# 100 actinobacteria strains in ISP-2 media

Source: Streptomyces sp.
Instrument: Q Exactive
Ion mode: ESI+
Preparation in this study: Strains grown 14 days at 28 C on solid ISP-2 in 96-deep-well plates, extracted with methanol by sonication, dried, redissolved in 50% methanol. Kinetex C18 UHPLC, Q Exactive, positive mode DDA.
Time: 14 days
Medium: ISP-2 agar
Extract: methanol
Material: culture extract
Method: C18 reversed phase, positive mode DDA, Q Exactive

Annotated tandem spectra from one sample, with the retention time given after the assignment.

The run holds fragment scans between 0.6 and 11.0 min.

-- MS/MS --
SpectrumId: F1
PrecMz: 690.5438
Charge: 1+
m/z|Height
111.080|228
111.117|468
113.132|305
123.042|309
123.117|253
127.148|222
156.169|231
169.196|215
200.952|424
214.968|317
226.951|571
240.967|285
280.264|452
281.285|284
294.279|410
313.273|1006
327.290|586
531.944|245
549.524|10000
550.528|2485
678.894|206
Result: Composition C38H77NO7P+; not identified further. It comes off at 10.79 min.
Peak formulas, by exact mass: 111.117 C8H15+; 280.264 C18H34NO+; 294.279 C19H36NO+; 313.273 C19H37O3+; 327.290 C20H39O3+; 549.524 C36H69O3+ (C2H8NO4P lost)

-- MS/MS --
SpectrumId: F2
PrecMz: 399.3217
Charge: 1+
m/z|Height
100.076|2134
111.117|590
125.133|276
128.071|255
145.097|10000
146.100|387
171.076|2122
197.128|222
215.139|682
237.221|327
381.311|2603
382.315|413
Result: C22H43N2O4+; most likely C22H42N2O4 as [M+H]+. No structure assigned. It comes off at 7.56 min.
Peak formulas, by exact mass: 100.076 C5H10NO+; 111.117 C8H15+; 145.097 C6H13N2O2+; 171.076 C7H11N2O3+; 215.139 C10H19N2O3+ (C12H24O lost); 381.311 C22H41N2O3+ (H2O lost)
Candidates for C22H42N2O4 [M+H]+, with the chance of each: CCCCCCCCCCCC(O)C(C)(C)C(=O)NC1CCCCN(O)C1=O (in silico), p=12%; other, p=88%

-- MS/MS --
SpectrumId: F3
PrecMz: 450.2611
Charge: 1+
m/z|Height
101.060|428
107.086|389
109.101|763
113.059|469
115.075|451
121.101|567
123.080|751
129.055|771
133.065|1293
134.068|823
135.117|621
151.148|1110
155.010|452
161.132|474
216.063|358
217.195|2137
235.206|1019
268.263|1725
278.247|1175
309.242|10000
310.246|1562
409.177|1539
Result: lysophosphatidylethanolamine; LPE 16:2; C21H40NO7P; [M+H]+. It comes off at 6.50 min.
Peak formulas, by exact mass: 101.060 C5H9O2+; 109.101 C8H13+; 113.059 C6H9O2+; 115.075 C6H11O2+; 121.101 C9H13+; 123.080 C8H11O+; 129.055 C6H9O3+; 133.065 C9H9O+; 135.117 C10H15+; 151.148 C11H19+; 155.010 C3H8O5P+; 161.132 C12H17+; 217.195 C16H25+; 235.206 C16H27O+; 268.263 C17H34NO+ (C4H7O6P lost); 278.247 C18H32NO+ (C3H9O6P lost); 309.242 C19H33O3+ (C2H8NO4P lost)

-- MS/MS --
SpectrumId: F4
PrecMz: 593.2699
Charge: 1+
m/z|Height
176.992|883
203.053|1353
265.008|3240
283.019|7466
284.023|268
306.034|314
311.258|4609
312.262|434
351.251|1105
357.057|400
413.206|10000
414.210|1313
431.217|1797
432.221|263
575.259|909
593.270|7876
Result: C25H47NaO12P+; most likely C25H47O12P as [M+Na]+. No structure assigned. It comes off at 7.04 min.
Peak formulas, by exact mass: 176.992 C3H7NaO5P+; 203.053 C6H12NaO6+; 265.008 C6H11NaO8P+; 283.019 C6H13NaO9P+; 311.258 C19H35O3+; 351.251 C19H36NaO4+; 413.206 C19H35NaO6P+ (C6H12O6 lost); 431.217 C19H37NaO7P+ (C6H10O5 lost); 575.259 C25H45NaO11P+ (H2O lost); 593.270 precursor

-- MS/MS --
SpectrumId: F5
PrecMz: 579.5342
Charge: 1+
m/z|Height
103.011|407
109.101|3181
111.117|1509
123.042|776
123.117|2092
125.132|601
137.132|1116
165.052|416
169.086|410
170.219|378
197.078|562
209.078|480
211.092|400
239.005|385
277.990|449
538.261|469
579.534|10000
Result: Composition C37H71O4+; not identified further. It comes off at 10.85 min.
Peak formulas, by exact mass: 109.101 C8H13+; 111.117 C8H15+; 123.117 C9H15+; 125.132 C9H17+; 137.132 C10H17+; 169.086 C9H13O3+; 579.534 precursor

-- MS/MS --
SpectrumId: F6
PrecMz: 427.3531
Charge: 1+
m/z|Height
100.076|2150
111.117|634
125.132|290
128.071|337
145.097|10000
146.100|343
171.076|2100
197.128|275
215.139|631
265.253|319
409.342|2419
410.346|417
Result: C24H47N2O4+; most likely C24H46N2O4 as [M+H]+. No structure assigned. It comes off at 8.06 min.
Peak formulas, by exact mass: 100.076 C5H10NO+; 111.117 C8H15+; 145.097 C6H13N2O2+; 171.076 C7H11N2O3+; 215.139 C10H19N2O3+; 409.342 C24H45N2O3+ (H2O lost)

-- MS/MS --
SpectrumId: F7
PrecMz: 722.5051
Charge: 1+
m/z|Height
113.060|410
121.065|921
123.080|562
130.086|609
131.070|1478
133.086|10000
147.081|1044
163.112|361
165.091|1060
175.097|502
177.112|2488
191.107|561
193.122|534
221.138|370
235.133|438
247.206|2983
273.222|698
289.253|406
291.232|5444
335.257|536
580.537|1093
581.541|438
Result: Composition C37H72NO12+; not identified further. It comes off at 7.63 min.
Peak formulas, by exact mass: 113.060 C6H9O2+; 121.065 C8H9O+; 123.080 C8H11O+; 131.070 C6H11O3+; 133.086 C6H13O3+; 147.081 C10H11O+; 165.091 C10H13O2+; 175.097 C8H15O4+; 177.112 C8H17O4+; 191.107 C12H15O2+; 193.122 C12H17O2+; 235.133 C14H19O3+; 247.206 C17H27O+; 273.222 C19H29O+; 289.253 C20H33O+; 291.232 C19H31O2+; 335.257 C21H35O3+

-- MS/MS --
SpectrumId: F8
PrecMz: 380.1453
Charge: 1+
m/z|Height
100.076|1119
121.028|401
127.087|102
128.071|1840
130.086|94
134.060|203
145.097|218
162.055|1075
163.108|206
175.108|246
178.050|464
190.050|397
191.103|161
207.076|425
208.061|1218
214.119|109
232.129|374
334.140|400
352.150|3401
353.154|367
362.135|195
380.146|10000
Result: C17H22N3O7+; most likely C17H21N3O7 as [M+H]+. No structure assigned. It comes off at 3.58 min.
Peak formulas, by exact mass: 100.076 C5H10NO+; 121.028 C7H5O2+; 128.071 C6H10NO2+; 134.060 C8H8NO+; 145.097 C6H13N2O2+; 162.055 C9H8NO2+; 163.108 C6H15N2O3+; 175.108 C7H15N2O3+; 178.050 C9H8NO3+; 190.050 C10H8NO3+ (C7H14N2O4 lost); 191.103 C7H15N2O4+ (C10H7NO3 lost); 207.076 C10H11N2O3+ (C7H11NO4 lost); 208.061 C10H10NO4+ (C7H12N2O3 lost); 232.129 C9H18N3O4+ (C8H4O3 lost); 334.140 C16H20N3O5+ (CH2O2 lost); 352.150 C16H22N3O6+ (CO lost); 362.135 C17H20N3O6+ (H2O lost); 380.146 precursor
Candidates for C17H21N3O7 [M+H]+, with the chance of each: O=CN(O)CCCCC(NC(=O)C1COC(c2ccccc2O)=N1)C(=O)O (in silico), p=10%; other, p=90%

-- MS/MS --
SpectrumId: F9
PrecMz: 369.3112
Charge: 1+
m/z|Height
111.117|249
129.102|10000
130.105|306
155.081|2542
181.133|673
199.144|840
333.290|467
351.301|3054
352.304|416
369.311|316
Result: C21H41N2O3+; most likely C21H40N2O3 as [M+H]+. No structure assigned. It comes off at 7.44 min.
Peak formulas, by exact mass: 129.102 C6H13N2O+; 155.081 C7H11N2O2+; 181.133 C10H17N2O+ (C11H24O2 lost); 199.144 C10H19N2O2+ (C11H22O lost); 333.290 C21H37N2O+ (2 H2O lost); 351.301 C21H39N2O2+ (H2O lost); 369.311 precursor
Candidates for C21H40N2O3 [M+H]+, with the chance of each: CCCCCCCCCCCC(O)C(C)C(=O)NC1CCCCNC1=O (in silico), p=10%; CCCCCCCCCCCCC(O)CC(=O)NC1CCCCNC1=O (in silico), p=3%; other, p=87%

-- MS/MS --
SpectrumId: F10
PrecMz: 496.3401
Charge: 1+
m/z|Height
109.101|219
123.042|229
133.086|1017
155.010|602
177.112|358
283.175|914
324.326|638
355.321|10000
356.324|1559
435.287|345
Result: lysophosphatidylethanolamine; LPE 19:0; C24H50NO7P; [M+H]+. It comes off at 7.79 min.
Peak formulas, by exact mass: 155.010 C3H8O5P+; 324.326 C21H42NO+ (C3H9O6P lost); 355.321 C22H43O3+ (C2H8NO4P lost)

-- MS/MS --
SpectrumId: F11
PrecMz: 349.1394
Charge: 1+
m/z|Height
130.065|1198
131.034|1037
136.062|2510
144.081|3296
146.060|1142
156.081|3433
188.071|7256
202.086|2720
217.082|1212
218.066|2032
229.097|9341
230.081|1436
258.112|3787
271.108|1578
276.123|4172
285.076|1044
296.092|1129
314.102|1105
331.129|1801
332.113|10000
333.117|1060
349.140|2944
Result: Composition C17H21N2O6+; not identified further. It comes off at 0.94 min.
Peak formulas, by exact mass: 130.065 C9H8N+; 131.034 C5H7O4+; 144.081 C10H10N+; 146.060 C9H8NO+; 156.081 C11H10N+ (C6H11NO6 lost); 188.071 C11H10NO2+ (C6H11NO4 lost); 202.086 C12H12NO2+ (C5H9NO4 lost); 217.082 C8H13N2O5+ (C9H8O lost); 218.066 C8H12NO6+ (C9H9N lost); 229.097 C13H13N2O2+ (C4H8O4 lost); 230.081 C13H12NO3+ (C4H9NO3 lost); 258.112 C15H16NO3+ (C2H5NO3 lost); 271.108 C15H15N2O3+ (C2H6O3 lost); 276.123 C15H18NO4+ (C2H3NO2 lost); 285.076 C16H13O5+ (CH8N2O lost); 296.092 C17H14NO4+ (2 H2O + NH3 lost); 314.102 C17H16NO5+ (H2O + NH3 lost); 331.129 C17H19N2O5+ (H2O lost); 332.113 C17H18NO6+ (NH3 lost); 349.140 precursor

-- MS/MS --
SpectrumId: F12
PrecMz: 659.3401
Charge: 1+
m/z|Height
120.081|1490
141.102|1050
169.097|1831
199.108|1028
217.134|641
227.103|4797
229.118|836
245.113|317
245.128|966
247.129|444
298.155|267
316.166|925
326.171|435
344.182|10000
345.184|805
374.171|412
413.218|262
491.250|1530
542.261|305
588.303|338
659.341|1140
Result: C32H47N6O9+; most likely C32H46N6O9 as [M+H]+. No structure assigned. It comes off at 3.16 min.
Peak formulas, by exact mass: 120.081 C8H10N+; 141.102 C7H13N2O+; 169.097 C8H13N2O2+; 199.108 C9H15N2O3+; 217.134 C13H17N2O+; 227.103 C10H15N2O4+; 229.118 C10H17N2O4+; 245.128 C14H17N2O2+; 247.129 C10H19N2O5+; 316.166 C17H22N3O3+; 326.171 C15H24N3O5+; 344.182 C15H26N3O6+; 374.171 C19H24N3O5+; 491.250 C24H35N4O7+ (C8H12N2O2 lost); 659.341 precursor
Candidates for C32H46N6O9 [M+H]+, with the chance of each: CC(N)C(=O)N1CCCC1C(=O)NC(Cc1ccccc1)C(=O)N1CCCC1C(=O)NC(CCC(=O)O)C(=O)NC(C(=O)O)C(C)C (in silico), p=23%; other, p=77%

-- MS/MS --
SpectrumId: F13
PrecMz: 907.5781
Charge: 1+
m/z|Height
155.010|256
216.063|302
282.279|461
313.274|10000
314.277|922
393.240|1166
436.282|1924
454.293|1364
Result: Composition C42H89N2O14P2+; not identified further. It comes off at 7.25 min.
Peak formulas, by exact mass: 282.279 C18H36NO+; 313.274 C19H37O3+

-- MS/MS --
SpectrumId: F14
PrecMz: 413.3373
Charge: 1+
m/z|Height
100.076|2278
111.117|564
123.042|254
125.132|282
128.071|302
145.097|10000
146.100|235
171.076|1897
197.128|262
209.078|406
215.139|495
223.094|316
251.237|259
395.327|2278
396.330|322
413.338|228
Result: C23H45N2O4+; most likely C23H44N2O4 as [M+H]+. No structure assigned. It comes off at 7.83 min.
Peak formulas, by exact mass: 100.076 C5H10NO+; 111.117 C8H15+; 145.097 C6H13N2O2+; 171.076 C7H11N2O3+; 215.139 C10H19N2O3+ (C13H26O lost); 395.327 C23H43N2O3+ (H2O lost); 413.338 precursor
Candidates for C23H44N2O4 [M+H]+, with the chance of each: CCCCCCCCCCCCCC(O)C(C)C(=O)NC1CCCCN(O)C1=O (in silico), p=11%; other, p=89%

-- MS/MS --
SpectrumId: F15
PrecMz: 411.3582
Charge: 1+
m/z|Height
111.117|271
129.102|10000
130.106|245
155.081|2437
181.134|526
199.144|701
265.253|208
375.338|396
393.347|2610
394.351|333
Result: C24H47N2O3+; most likely C24H46N2O3 as [M+H]+. No structure assigned. Class: Carboxylic acids and derivatives. It comes off at 8.16 min.
Peak formulas, by exact mass: 129.102 C6H13N2O+; 155.081 C7H11N2O2+; 181.134 C10H17N2O+; 199.144 C10H19N2O2+; 393.347 C24H45N2O2+ (H2O lost)
Candidates for C24H46N2O3 [M+H]+, with the chance of each: CCCCCCCCCCCCCCCC(O)CC(=O)NC1CCCCNC1=O (in silico), p=17%; other, p=83%

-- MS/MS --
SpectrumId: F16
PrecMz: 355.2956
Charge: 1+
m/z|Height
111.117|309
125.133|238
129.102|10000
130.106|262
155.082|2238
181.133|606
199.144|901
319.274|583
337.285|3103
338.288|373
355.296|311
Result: C20H39N2O3+; most likely C20H38N2O3 as [M+H]+. No structure assigned. It comes off at 7.12 min.
Peak formulas, by exact mass: 129.102 C6H13N2O+; 155.082 C7H11N2O2+; 181.133 C10H17N2O+ (C10H22O2 lost); 199.144 C10H19N2O2+ (C10H20O lost); 319.274 C20H35N2O+ (2 H2O lost); 337.285 C20H37N2O2+ (H2O lost); 355.296 precursor

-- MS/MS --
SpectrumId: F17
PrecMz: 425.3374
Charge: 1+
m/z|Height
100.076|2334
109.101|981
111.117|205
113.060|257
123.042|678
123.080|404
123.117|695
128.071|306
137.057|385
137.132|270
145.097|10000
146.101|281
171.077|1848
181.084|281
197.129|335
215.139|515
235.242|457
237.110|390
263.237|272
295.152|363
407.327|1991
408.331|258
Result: Best ion formula, uncertain: C24H45N2O4+. It comes off at 7.76 min.
Peak formulas, by exact mass: 100.076 C5H10NO+; 109.101 C8H13+; 123.080 C8H11O+; 123.117 C9H15+; 145.097 C6H13N2O2+; 171.077 C7H11N2O3+; 215.139 C10H19N2O3+; 235.242 C17H31+ (C7H14N2O4 lost); 407.327 C24H43N2O3+ (H2O lost)

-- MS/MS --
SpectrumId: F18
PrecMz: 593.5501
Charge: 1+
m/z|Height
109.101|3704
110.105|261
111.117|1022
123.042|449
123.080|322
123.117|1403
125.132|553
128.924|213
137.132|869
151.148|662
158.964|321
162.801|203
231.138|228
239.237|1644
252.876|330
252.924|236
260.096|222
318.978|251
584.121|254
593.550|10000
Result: Composition C38H73O4+; not identified further. It comes off at 10.83 min.
Peak formulas, by exact mass: 109.101 C8H13+; 111.117 C8H15+; 123.080 C8H11O+; 123.117 C9H15+; 125.132 C9H17+; 137.132 C10H17+; 151.148 C11H19+; 239.237 C16H31O+; 593.550 precursor

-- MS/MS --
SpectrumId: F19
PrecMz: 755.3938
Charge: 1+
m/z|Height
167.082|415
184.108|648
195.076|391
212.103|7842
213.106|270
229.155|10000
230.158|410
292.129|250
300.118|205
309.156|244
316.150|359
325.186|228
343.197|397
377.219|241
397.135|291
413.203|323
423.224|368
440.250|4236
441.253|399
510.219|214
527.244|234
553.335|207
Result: C33H55N8O12+; most likely C33H54N8O12 as [M+H]+. No structure assigned. It comes off at 2.92 min.
Peak formulas, by exact mass: 167.082 C8H11N2O2+; 184.108 C8H14N3O2+; 212.103 C9H14N3O3+; 229.155 C11H21N2O3+
